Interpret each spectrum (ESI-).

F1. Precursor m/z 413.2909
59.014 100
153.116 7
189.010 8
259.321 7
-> Likely formula C23H42O6 ([M-H]-, ion C23H41O6-). CE 27.5.
Fragment ions: m/z 59.014 C2H3O2-

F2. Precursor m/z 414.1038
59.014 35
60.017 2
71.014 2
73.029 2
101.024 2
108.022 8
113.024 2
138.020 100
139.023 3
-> Tentative composition C17H20NO11-. CE 27.5.
Fragment ions: m/z 59.014 C2H3O2-; m/z 138.020 C6H4NO3-

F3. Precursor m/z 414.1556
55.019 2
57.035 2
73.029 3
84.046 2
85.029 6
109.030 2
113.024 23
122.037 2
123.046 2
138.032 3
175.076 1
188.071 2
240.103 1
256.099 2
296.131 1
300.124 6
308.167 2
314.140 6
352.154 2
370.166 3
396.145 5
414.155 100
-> The ion is C22H24NO7-. CE 27.5.
Fragment ions: m/z 55.019 C3H3O-; m/z 57.035 C3H5O-; m/z 73.029 C3H5O2-; m/z 84.046 C4H6NO-; m/z 85.029 C4H5O2-; m/z 109.030 C6H5O2-; m/z 113.024 C5H5O3-; m/z 122.037 C7H6O2-•; m/z 123.046 C7H7O2-; m/z 138.032 C7H6O3-•; m/z 175.076 C11H11O2-; m/z 188.071 C11H10NO2-; m/z 240.103 C15H14NO2-; m/z 300.124 C17H18NO4-; m/z 308.167 C20H22NO2-; m/z 314.140 C18H20NO4-; m/z 370.166 C21H24NO5- loss of CO2; m/z 396.145 C22H22NO6- loss of H2O; m/z 414.155 C22H24NO7- (precursor)

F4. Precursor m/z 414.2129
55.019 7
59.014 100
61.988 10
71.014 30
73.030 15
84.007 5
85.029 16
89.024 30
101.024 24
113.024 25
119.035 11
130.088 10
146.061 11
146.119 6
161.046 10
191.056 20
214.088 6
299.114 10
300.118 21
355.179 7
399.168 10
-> The ion is C20H32NO8-. CE 27.5.
Fragment ions: m/z 55.019 C3H3O-; m/z 59.014 C2H3O2-; m/z 71.014 C3H3O2-; m/z 73.030 C3H5O2-; m/z 85.029 C4H5O2-; m/z 89.024 C3H5O3-; m/z 101.024 C4H5O3-; m/z 113.024 C5H5O3-; m/z 119.035 C4H7O4-; m/z 130.088 C6H12NO2-; m/z 146.061 C9H8NO-; m/z 146.119 C7H16NO2-; m/z 161.046 C6H9O5-; m/z 191.056 C7H11O6-; m/z 214.088 C13H12NO2-; m/z 299.114 C14H19O7-

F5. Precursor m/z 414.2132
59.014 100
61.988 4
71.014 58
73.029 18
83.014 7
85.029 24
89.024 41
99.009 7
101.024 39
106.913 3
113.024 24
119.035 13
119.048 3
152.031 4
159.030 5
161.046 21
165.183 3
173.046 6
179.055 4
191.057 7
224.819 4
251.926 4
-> The ion is C20H32NO8-. CE 27.5.
Fragment ions: m/z 59.014 C2H3O2-; m/z 71.014 C3H3O2-; m/z 73.029 C3H5O2-; m/z 83.014 C4H3O2-; m/z 85.029 C4H5O2-; m/z 89.024 C3H5O3-; m/z 99.009 C4H3O3-; m/z 101.024 C4H5O3-; m/z 113.024 C5H5O3-; m/z 119.035 C4H7O4-; m/z 159.030 C6H7O5-; m/z 161.046 C6H9O5-; m/z 173.046 C7H9O5-; m/z 179.055 C6H11O6-; m/z 191.057 C7H11O6-

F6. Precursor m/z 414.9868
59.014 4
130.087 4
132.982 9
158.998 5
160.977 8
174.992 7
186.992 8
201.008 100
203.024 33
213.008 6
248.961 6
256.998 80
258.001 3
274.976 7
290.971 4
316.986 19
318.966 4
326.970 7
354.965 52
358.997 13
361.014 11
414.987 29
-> Not annotated. CE 27.5.

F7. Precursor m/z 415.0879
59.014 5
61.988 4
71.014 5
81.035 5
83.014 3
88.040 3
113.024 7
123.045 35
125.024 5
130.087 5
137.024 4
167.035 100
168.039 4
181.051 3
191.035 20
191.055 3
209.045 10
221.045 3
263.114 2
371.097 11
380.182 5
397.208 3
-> Likely formula C17H20O12 ([M-H]-, ion C17H19O12-). CE 27.5.
Possible structures for C17H20O12 [M-H]- (probability): 0.09 CC(=O)c1c(O)cc(OC2OC(COC(=O)CC(=O)O)C(O)C(O)C2O)cc1O (in silico); 0.03 CC(=O)c1c(O)cc(O)cc1OC1OC(COC(=O)CC(=O)O)C(O)C(O)C1O (in silico); 0.88 something else
Fragment ions: m/z 59.014 C2H3O2-; m/z 71.014 C3H3O2-; m/z 81.035 C5H5O-; m/z 113.024 C5H5O3-; m/z 123.045 C7H7O2-; m/z 125.024 C6H5O3-; m/z 167.035 C8H7O4-; m/z 191.035 C10H7O4-; m/z 209.045 C10H9O5-; m/z 371.097 C16H19O10- loss of CO2

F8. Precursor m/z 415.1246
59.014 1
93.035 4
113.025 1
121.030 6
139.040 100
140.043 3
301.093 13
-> The ion is C18H23O11-. CE 27.5.
Fragment ions: m/z 121.030 C7H5O2-; m/z 139.040 C7H7O3-; m/z 301.093 C13H17O8-

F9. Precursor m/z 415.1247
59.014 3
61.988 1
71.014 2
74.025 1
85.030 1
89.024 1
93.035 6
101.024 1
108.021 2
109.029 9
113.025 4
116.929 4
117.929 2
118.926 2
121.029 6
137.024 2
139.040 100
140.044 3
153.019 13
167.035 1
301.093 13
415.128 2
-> The ion is C18H23O11-. CE 27.5.
Fragment ions: m/z 93.035 C6H5O-; m/z 109.029 C6H5O2-; m/z 121.029 C7H5O2-; m/z 139.040 C7H7O3-; m/z 153.019 C7H5O4-; m/z 301.093 C13H17O8-; m/z 415.128 C18H23O11- (precursor)

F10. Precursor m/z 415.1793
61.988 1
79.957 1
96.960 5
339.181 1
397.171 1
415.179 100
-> Likely formula C20H32O7S ([M-H]-, ion C20H31O7S-). CE 27.5.
Fragment ions: m/z 96.960 HO4S-; m/z 339.181 C18H27O6- loss of C2H4OS; m/z 415.179 C20H31O7S- (precursor)

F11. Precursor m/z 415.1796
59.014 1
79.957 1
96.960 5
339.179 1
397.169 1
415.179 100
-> Likely formula C20H32O7S ([M-H]-, ion C20H31O7S-). CE 27.5.
Fragment ions: m/z 59.014 C2H3O2-; m/z 96.960 HO4S-; m/z 397.169 C20H29O6S- loss of H2O; m/z 415.179 C20H31O7S- (precursor)

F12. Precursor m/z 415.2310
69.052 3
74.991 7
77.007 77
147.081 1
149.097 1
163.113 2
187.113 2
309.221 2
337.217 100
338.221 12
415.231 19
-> The ion is C25H35O3S-. CE 27.5.
Fragment ions: m/z 74.991 C2H3OS-; m/z 77.007 C2H5OS-; m/z 337.217 C23H29O2- loss of C2H6OS; m/z 415.231 C25H35O3S- (precursor)

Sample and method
Species named by the depositors: Stemona japonica
Mass spectrometer: Q Exactive
Dataset: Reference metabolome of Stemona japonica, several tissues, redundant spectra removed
